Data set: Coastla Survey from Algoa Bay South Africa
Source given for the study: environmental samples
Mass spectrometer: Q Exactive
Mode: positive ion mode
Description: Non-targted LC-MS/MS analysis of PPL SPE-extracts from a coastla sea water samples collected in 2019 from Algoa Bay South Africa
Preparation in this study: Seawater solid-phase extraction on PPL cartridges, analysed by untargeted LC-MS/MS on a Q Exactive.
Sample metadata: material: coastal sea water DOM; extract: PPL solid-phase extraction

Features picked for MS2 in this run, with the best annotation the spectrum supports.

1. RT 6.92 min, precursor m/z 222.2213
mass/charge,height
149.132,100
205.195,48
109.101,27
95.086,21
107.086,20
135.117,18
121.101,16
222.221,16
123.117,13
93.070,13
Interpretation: The ion is C15H28N+. Estimated probability 1.00.
Assigned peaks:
  222.221 precursor
  205.195 C15H25+ (loss of NH3)
  149.132 C11H17+ (loss of C4H11N)
  135.117 C10H15+ (loss of C5H13N)
  123.117 C9H15+ (loss of C6H13N)
  109.101 C8H13+ (loss of C7H15N)
  107.086 C8H11+ (loss of C7H17N)
  95.086 C7H11+ (loss of C8H17N)
  93.070 C7H9+ (loss of C8H19N)

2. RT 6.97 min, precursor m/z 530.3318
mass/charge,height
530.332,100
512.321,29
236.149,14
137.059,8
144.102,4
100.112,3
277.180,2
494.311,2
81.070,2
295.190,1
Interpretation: Best ion formula, uncertain: C27H48NO9+. Estimated probability 0.69.
Assigned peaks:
  530.332 precursor
  512.321 C27H46NO8+ (loss of H2O)
  494.311 C27H44NO7+ (loss of 2 H2O)
  295.190 C17H27O4+
  277.180 C17H25O3+
  236.149 C10H22NO5+
  144.102 C7H14NO2+
  137.059 C8H9O2+
  100.112 C6H14N+
  81.070 C6H9+

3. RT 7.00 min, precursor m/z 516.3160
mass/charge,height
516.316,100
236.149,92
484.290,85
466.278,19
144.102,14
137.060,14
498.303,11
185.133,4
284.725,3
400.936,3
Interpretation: Formula C26H45NO9 ([M+H]+), rings plus double bonds: 5. No structure assigned.
Assigned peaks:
  516.316 precursor
  484.290 C25H42NO8+ (loss of CH4O)
  236.149 C10H22NO5+
  144.102 C7H14NO2+
  137.060 C8H9O2+

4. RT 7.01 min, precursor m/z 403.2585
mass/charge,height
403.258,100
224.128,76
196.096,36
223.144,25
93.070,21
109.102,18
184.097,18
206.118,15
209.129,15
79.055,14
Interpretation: The ion is C23H35N2O4+. Estimated probability 0.98.
Assigned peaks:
  403.258 precursor
  224.128 C12H18NO3+ (loss of C11H17NO)
  223.144 C12H19N2O2+ (loss of C11H16O2)
  209.129 C11H17N2O2+ (loss of C12H18O2)
  206.118 C12H16NO2+ (loss of C11H19NO2)
  196.096 C10H14NO3+
  184.097 C9H14NO3+
  109.102 C8H13+
  93.070 C7H9+
  79.055 C6H7+
Possible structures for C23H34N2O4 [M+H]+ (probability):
  Mandelicacidbenzylester, CC(C)(NC(=O)C1CCC2C3CCC4NC(=O)C=CC4(C)C3CCC12C)C(=O)O (17%)
  none of these (83%)

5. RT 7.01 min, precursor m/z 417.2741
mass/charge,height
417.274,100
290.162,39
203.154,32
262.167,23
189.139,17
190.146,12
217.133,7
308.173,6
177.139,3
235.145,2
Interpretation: C24H37N2O4+ fits the precursor and fragments; [M+H]+ of C24H36N2O4. Structure not assigned.
Assigned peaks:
  417.274 precursor
  308.173 C16H24N2O4+•
  290.162 C16H22N2O3+•
  262.167 C15H22N2O2+•
  235.145 C13H19N2O2+ (loss of C11H18O2)
  217.133 C13H17N2O+
  203.154 C13H19N2+
  190.146 C12H18N2+•
  189.139 C12H17N2+
  177.139 C11H17N2+

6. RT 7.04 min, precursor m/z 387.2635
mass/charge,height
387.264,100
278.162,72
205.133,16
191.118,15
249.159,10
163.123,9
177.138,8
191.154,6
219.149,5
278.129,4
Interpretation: C23H35N2O3+ fits the precursor and fragments; [M+H]+ of C23H34N2O3. Structure not assigned.
Assigned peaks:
  387.264 precursor
  278.162 C15H22N2O3+•
  249.159 C14H21N2O2+ (loss of C9H14O)
  219.149 C13H19N2O+ (loss of C10H16O2)
  205.133 C12H17N2O+ (loss of C11H18O2)
  191.154 C12H19N2+ (loss of C11H16O3)
  191.118 C11H15N2O+ (loss of C12H20O2)
  177.138 C11H17N2+
  163.123 C10H15N2+

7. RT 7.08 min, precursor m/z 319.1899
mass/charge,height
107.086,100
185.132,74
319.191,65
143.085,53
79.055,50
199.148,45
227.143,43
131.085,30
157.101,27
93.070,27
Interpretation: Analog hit: 12,15-dihydroxy-7-methyl-8-oxabicyclo[11.3.0]hexadeca-2,10-dien-9-one | CC1CCCC=CC2CC(O)CC2C(O)C=CC(=O)O1 | [M+H-H2O]+ | delta +56.0262 | +C3H4O. Ion formula C19H27O4+. The link is tentative.
Assigned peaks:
  319.191 precursor
  227.143 C16H19O+ (loss of C3H8O3)
  199.148 C15H19+ (loss of C4H8O4)
  185.132 C14H17+ (loss of C5H10O4)
  157.101 C12H13+ (loss of C7H14O4)
  143.085 C11H11+ (loss of C8H16O4)
  131.085 C10H11+ (loss of C9H16O4)
  107.086 C8H11+
  93.070 C7H9+
  79.055 C6H7+

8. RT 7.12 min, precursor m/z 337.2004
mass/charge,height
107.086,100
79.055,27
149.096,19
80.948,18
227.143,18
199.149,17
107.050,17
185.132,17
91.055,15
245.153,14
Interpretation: The ion is C19H29O5+. Estimated probability 0.99.
Assigned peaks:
  227.143 C16H19O+ (loss of C3H10O4)
  199.149 C15H19+ (loss of C4H10O5)
  185.132 C14H17+ (loss of C5H12O5)
  149.096 C10H13O+ (loss of C9H16O4)
  107.086 C8H11+
  107.050 C7H7O+
  91.055 C7H7+
  79.055 C6H7+

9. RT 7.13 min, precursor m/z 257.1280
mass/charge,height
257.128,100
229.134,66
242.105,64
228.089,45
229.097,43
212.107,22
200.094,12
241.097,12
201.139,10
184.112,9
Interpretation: The ion is C15H17N2O2+. May be an in-source fragment. Estimated probability 1.00.
Assigned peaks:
  257.128 precursor
  242.105 C14H14N2O2+•
  241.097 C14H13N2O2+ (loss of CH4)
  229.134 C14H17N2O+ (loss of CO)
  229.097 C13H13N2O2+ (loss of C2H4)
  212.107 C14H14NO+ (loss of CH3NO)
  201.139 C13H17N2+ (loss of C2O2)
  200.094 C12H12N2O+•
  184.112 C13H14N+ (loss of C2H3NO2)

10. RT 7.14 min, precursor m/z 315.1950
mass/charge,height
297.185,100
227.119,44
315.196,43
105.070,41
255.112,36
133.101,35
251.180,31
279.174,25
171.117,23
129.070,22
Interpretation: The ion is C20H27O3+. Estimated probability 1.00.
Assigned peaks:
  315.196 precursor
  297.185 C20H25O2+ (loss of H2O)
  251.180 C19H23+ (loss of CH2O2 + H2O)
  171.117 C13H15+ (loss of C7H12O3)
  129.070 C10H9+ (loss of C10H18O3)
  105.070 C8H9+

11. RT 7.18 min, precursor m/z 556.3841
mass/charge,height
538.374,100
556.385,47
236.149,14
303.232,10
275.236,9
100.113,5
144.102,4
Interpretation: Best ion formula, uncertain: C30H54NO8+. Estimated probability 0.69.
Assigned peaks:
  556.385 precursor
  538.374 C30H52NO7+ (loss of H2O)
  303.232 C20H31O2+
  236.149 C10H22NO5+
  100.113 C6H14N+

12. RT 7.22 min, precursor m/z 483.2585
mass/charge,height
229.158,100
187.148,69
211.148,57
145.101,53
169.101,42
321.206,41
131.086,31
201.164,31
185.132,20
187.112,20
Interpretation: The ion is C25H39O9+. Estimated probability 0.98.
Assigned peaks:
  321.206 C19H29O4+ (loss of C6H10O5)
  229.158 C16H21O+
  211.148 C16H19+
  201.164 C15H21+
  187.148 C14H19+
  187.112 C13H15O+
  185.132 C14H17+
  169.101 C13H13+
  145.101 C11H13+
  131.086 C10H11+

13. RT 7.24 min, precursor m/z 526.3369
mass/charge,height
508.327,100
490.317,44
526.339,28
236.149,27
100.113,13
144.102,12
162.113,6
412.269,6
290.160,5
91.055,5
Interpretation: Likely formula C28H47NO8 ([M+H]+, ion C28H48NO8+). Estimated probability 0.90.
Assigned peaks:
  526.339 precursor
  508.327 C28H46NO7+ (loss of H2O)
  490.317 C28H44NO6+ (loss of 2 H2O)
  412.269 C22H38NO6+ (loss of C6H10O2)
  290.160 C13H24NO6+
  236.149 C10H22NO5+
  162.113 C7H16NO3+
  144.102 C7H14NO2+
  100.113 C6H14N+
  91.055 C7H7+

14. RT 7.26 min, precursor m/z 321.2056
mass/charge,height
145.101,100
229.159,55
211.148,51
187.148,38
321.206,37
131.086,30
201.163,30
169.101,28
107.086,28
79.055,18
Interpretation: The ion is C19H29O4+. Estimated probability 1.00. Possibly an in-source product of 12.
Assigned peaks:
  321.206 precursor
  229.159 C16H21O+ (loss of C3H8O3)
  211.148 C16H19+ (loss of C3H10O4)
  201.163 C15H21+ (loss of C4H8O4)
  187.148 C14H19+ (loss of C5H10O4)
  169.101 C13H13+ (loss of C6H16O4)
  145.101 C11H13+ (loss of C8H16O4)
  131.086 C10H11+ (loss of C9H18O4)
  107.086 C8H11+
  79.055 C6H7+

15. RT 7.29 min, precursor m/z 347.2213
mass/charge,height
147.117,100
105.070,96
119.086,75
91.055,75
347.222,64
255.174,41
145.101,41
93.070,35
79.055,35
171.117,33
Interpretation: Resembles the [M+H-H2O]+ spectrum of FA 20:5;O (m/z 301.2162); the precursor differs by +CH2O2. That gives C21H31O4+. The formula is firmer than the structure.
Assigned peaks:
  347.222 precursor
  255.174 C18H23O+ (loss of C3H8O3)
  171.117 C13H15+ (loss of C8H16O4)
  147.117 C11H15+
  145.101 C11H13+
  119.086 C9H11+
  105.070 C8H9+
  93.070 C7H9+
  91.055 C7H7+
  79.055 C6H7+

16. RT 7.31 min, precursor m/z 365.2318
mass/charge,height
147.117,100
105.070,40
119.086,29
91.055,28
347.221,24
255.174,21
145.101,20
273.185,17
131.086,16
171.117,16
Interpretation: The ion is C21H33O5+. Estimated probability 1.00.
Assigned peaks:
  347.221 C21H31O4+ (loss of H2O)
  273.185 C18H25O2+ (loss of C3H8O3)
  255.174 C18H23O+ (loss of C3H10O4)
  171.117 C13H15+ (loss of C8H18O5)
  147.117 C11H15+
  145.101 C11H13+
  131.086 C10H11+
  119.086 C9H11+
  105.070 C8H9+
  91.055 C7H7+

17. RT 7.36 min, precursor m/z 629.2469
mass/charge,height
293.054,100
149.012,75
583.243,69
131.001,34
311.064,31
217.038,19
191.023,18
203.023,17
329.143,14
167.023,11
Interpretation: Not annotated.

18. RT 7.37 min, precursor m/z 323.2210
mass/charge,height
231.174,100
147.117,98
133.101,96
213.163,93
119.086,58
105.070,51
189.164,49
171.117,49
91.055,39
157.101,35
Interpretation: The ion is C19H31O4+. Estimated probability 1.00.
Assigned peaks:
  231.174 C16H23O+ (loss of C3H8O3)
  213.163 C16H21+ (loss of C3H10O4)
  189.164 C14H21+ (loss of C5H10O4)
  171.117 C13H15+ (loss of C6H16O4)
  157.101 C12H13+ (loss of C7H18O4)
  147.117 C11H15+ (loss of C8H16O4)
  119.086 C9H11+
  105.070 C8H9+
  91.055 C7H7+

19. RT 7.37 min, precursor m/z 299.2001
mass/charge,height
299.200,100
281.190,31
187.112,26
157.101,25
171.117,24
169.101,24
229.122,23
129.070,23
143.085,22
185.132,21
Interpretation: The ion is C20H27O2+. Estimated probability 1.00.
Assigned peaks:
  299.200 precursor
  281.190 C20H25O+ (loss of H2O)
  229.122 C15H17O2+ (loss of C5H10)
  187.112 C13H15O+ (loss of C7H12O)
  185.132 C14H17+ (loss of C6H10O2)
  171.117 C13H15+ (loss of C7H12O2)
  169.101 C13H13+ (loss of C7H14O2)
  157.101 C12H13+ (loss of C8H14O2)
  143.085 C11H11+ (loss of C9H16O2)
  129.070 C10H9+ (loss of C10H18O2)

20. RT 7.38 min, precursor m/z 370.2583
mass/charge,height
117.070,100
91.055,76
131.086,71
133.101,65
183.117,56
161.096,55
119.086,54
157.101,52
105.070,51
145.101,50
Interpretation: The ion is C20H36NO5+. Estimated probability 1.00.
Assigned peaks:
  183.117 C14H15+ (loss of C6H21NO5)
  161.096 C11H13O+
  157.101 C12H13+
  145.101 C11H13+
  131.086 C10H11+
  119.086 C9H11+
  117.070 C9H9+
  105.070 C8H9+
  91.055 C7H7+

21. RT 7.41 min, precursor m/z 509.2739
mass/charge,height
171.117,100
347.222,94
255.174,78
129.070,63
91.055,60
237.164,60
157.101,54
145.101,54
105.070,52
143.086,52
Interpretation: The ion is C27H41O9+. Estimated probability 0.97.
Assigned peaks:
  347.222 C21H31O4+ (loss of C6H10O5)
  255.174 C18H23O+
  237.164 C18H21+
  171.117 C13H15+
  157.101 C12H13+
  145.101 C11H13+
  143.086 C11H11+
  129.070 C10H9+
  105.070 C8H9+
  91.055 C7H7+

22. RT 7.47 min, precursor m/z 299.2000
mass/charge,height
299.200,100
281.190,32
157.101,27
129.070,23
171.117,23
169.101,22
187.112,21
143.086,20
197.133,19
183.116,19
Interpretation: The ion is C20H27O2+. Estimated probability 1.00.
Assigned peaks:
  299.200 precursor
  281.190 C20H25O+ (loss of H2O)
  197.133 C15H17+ (loss of C5H10O2)
  187.112 C13H15O+ (loss of C7H12O)
  183.116 C14H15+ (loss of C6H12O2)
  171.117 C13H15+ (loss of C7H12O2)
  169.101 C13H13+ (loss of C7H14O2)
  157.101 C12H13+ (loss of C8H14O2)
  143.086 C11H11+ (loss of C9H16O2)
  129.070 C10H9+ (loss of C10H18O2)

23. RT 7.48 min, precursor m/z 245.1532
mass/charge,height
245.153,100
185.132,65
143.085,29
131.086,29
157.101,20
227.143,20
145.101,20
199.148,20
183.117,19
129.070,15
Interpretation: The ion is C16H21O2+. Estimated probability 1.00.
Assigned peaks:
  245.153 precursor
  227.143 C16H19O+ (loss of H2O)
  199.148 C15H19+ (loss of CH2O2)
  185.132 C14H17+ (loss of C2H4O2)
  183.117 C14H15+ (loss of C2H6O2)
  157.101 C12H13+ (loss of C4H8O2)
  145.101 C11H13+ (loss of C5H8O2)
  143.085 C11H11+ (loss of C5H10O2)
  131.086 C10H11+ (loss of C6H10O2)
  129.070 C10H9+ (loss of C6H12O2)

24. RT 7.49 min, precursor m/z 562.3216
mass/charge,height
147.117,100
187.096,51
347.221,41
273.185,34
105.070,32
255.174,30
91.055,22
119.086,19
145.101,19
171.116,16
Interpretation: Likely formula C27H44O11 ([M+NH4]+, ion C27H48NO11+). Estimated probability 0.96.
Assigned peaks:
  273.185 C18H25O2+
  255.174 C18H23O+
  187.096 C9H15O4+
  171.116 C13H15+
  147.117 C11H15+
  145.101 C11H13+
  119.086 C9H11+
  105.070 C8H9+
  91.055 C7H7+

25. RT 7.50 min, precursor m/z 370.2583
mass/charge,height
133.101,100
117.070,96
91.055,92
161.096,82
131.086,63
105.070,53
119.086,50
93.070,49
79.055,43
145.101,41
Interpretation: The ion is C20H36NO5+. Estimated probability 1.00.
Assigned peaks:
  161.096 C11H13O+
  145.101 C11H13+
  131.086 C10H11+
  119.086 C9H11+
  117.070 C9H9+
  105.070 C8H9+
  93.070 C7H9+
  91.055 C7H7+
  79.055 C6H7+

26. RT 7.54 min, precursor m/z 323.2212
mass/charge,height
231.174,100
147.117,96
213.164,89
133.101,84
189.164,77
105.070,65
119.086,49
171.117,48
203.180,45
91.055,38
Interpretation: The ion is C19H31O4+. Estimated probability 1.00.
Assigned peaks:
  231.174 C16H23O+ (loss of C3H8O3)
  213.164 C16H21+ (loss of C3H10O4)
  203.180 C15H23+ (loss of C4H8O4)
  189.164 C14H21+ (loss of C5H10O4)
  171.117 C13H15+ (loss of C6H16O4)
  147.117 C11H15+ (loss of C8H16O4)
  119.086 C9H11+
  105.070 C8H9+
  91.055 C7H7+

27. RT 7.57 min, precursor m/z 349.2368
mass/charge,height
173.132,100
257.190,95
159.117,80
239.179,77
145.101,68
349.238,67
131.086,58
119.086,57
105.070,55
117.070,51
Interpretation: The ion is C21H33O4+. Estimated probability 1.00.
Assigned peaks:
  349.238 precursor
  257.190 C18H25O+ (loss of C3H8O3)
  239.179 C18H23+ (loss of C3H10O4)
  173.132 C13H17+ (loss of C8H16O4)
  159.117 C12H15+ (loss of C9H18O4)
  145.101 C11H13+
  131.086 C10H11+
  119.086 C9H11+
  117.070 C9H9+
  105.070 C8H9+

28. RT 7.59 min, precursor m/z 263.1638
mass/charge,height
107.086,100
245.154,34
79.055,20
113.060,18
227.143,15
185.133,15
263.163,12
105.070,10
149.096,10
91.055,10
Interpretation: The ion is C16H23O3+. Estimated probability 1.00.
Assigned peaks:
  263.163 precursor
  245.154 C16H21O2+ (loss of H2O)
  227.143 C16H19O+ (loss of 2 H2O)
  185.133 C14H17+ (loss of C2H6O3)
  149.096 C10H13O+ (loss of C6H10O2)
  113.060 C6H9O2+ (loss of C10H14O)
  107.086 C8H11+ (loss of C8H12O3)
  105.070 C8H9+ (loss of C8H14O3)
  91.055 C7H7+ (loss of C9H16O3)
  79.055 C6H7+ (loss of C10H16O3)

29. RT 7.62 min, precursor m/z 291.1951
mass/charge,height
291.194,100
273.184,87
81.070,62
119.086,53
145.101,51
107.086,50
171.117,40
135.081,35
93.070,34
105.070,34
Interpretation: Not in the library, but it fragments like 8-[3-oxo-2-[(E)-pent-2-enyl]cyclopenten-1-yl]octanoic acid (CCC=CCC1=C(CCCCCCCC(=O)O)CCC1=O) offset by -2.0157 = -H2. That gives C18H26O3 ([M+H]+). Suggests two fewer hydrogens (one more ring or double bond). The link is tentative.
Assigned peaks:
  291.194 precursor
  273.184 C18H25O2+ (loss of H2O)
  171.117 C13H15+ (loss of C5H12O3)
  145.101 C11H13+ (loss of C7H14O3)
  135.081 C9H11O+ (loss of C9H16O2)
  119.086 C9H11+ (loss of C9H16O3)
  107.086 C8H11+ (loss of C10H16O3)
  105.070 C8H9+ (loss of C10H18O3)
  93.070 C7H9+ (loss of C11H18O3)
  81.070 C6H9+

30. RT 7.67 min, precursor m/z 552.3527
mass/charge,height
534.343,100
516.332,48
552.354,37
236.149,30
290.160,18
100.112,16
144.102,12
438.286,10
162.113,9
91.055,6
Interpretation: The ion is C30H50NO8+. Estimated probability 0.95.
Assigned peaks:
  552.354 precursor
  534.343 C30H48NO7+ (loss of H2O)
  516.332 C30H46NO6+ (loss of 2 H2O)
  438.286 C24H40NO6+ (loss of C6H10O2)
  290.160 C13H24NO6+
  236.149 C10H22NO5+
  162.113 C7H16NO3+
  144.102 C7H14NO2+
  100.112 C6H14N+
  91.055 C7H7+

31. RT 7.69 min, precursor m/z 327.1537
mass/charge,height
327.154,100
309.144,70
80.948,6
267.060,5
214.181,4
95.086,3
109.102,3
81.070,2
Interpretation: No confident match or formula.

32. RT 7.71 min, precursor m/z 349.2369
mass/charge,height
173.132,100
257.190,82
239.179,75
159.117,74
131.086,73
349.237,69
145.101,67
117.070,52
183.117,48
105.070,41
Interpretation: The ion is C21H33O4+. Estimated probability 1.00.
Assigned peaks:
  349.237 precursor
  257.190 C18H25O+ (loss of C3H8O3)
  239.179 C18H23+ (loss of C3H10O4)
  183.117 C14H15+ (loss of C7H18O4)
  173.132 C13H17+ (loss of C8H16O4)
  159.117 C12H15+ (loss of C9H18O4)
  145.101 C11H13+
  131.086 C10H11+
  117.070 C9H9+
  105.070 C8H9+

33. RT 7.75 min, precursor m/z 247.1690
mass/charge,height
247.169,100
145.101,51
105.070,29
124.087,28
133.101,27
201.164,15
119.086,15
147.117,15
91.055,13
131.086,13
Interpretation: The ion is C16H23O2+. Estimated probability 1.00.
Assigned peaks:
  247.169 precursor
  201.164 C15H21+ (loss of CH2O2)
  147.117 C11H15+ (loss of C5H8O2)
  145.101 C11H13+ (loss of C5H10O2)
  131.086 C10H11+ (loss of C6H12O2)
  119.086 C9H11+ (loss of C7H12O2)
  105.070 C8H9+ (loss of C8H14O2)
  91.055 C7H7+ (loss of C9H16O2)

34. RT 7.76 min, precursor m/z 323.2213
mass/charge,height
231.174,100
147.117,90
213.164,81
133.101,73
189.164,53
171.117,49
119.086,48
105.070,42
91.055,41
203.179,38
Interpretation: The ion is C19H31O4+. Estimated probability 1.00.
Assigned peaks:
  231.174 C16H23O+ (loss of C3H8O3)
  213.164 C16H21+ (loss of C3H10O4)
  203.179 C15H23+ (loss of C4H8O4)
  189.164 C14H21+ (loss of C5H10O4)
  171.117 C13H15+ (loss of C6H16O4)
  147.117 C11H15+ (loss of C8H16O4)
  119.086 C9H11+
  105.070 C8H9+
  91.055 C7H7+

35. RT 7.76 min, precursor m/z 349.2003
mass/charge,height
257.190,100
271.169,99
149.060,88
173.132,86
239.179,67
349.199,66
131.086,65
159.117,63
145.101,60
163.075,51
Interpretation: Unassigned.

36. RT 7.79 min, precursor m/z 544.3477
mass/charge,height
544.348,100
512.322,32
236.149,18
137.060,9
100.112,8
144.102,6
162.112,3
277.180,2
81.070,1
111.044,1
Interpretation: Best formula C28H49NO9 as [M+H]+; not identified further.
Assigned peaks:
  544.348 precursor
  512.322 C27H46NO8+ (loss of CH4O)
  277.180 C17H25O3+
  236.149 C10H22NO5+
  162.112 C7H16NO3+
  144.102 C7H14NO2+
  137.060 C8H9O2+
  100.112 C6H14N+
  81.070 C6H9+

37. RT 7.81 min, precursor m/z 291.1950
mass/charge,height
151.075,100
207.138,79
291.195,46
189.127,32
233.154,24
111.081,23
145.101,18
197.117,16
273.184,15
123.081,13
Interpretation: The ion is C18H27O3+. Estimated probability 0.99.
Assigned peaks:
  291.195 precursor
  273.184 C18H25O2+ (loss of H2O)
  233.154 C15H21O2+ (loss of C3H6O)
  207.138 C13H19O2+ (loss of C5H8O)
  197.117 C11H17O3+ (loss of C7H10)
  189.127 C13H17O+ (loss of C5H10O2)
  151.075 C9H11O2+ (loss of C9H16O)
  145.101 C11H13+ (loss of C7H14O3)
  123.081 C8H11O+ (loss of C10H16O2)
  111.081 C7H11O+ (loss of C11H16O2)

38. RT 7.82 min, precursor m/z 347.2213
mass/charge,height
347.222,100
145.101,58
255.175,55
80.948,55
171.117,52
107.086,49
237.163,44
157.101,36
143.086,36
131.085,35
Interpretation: The ion is C21H31O4+. Estimated probability 1.00.
Assigned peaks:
  347.222 precursor
  255.175 C18H23O+ (loss of C3H8O3)
  237.163 C18H21+ (loss of C3H10O4)
  171.117 C13H15+ (loss of C8H16O4)
  157.101 C12H13+ (loss of C9H18O4)
  145.101 C11H13+
  143.086 C11H11+
  131.085 C10H11+
  107.086 C8H11+
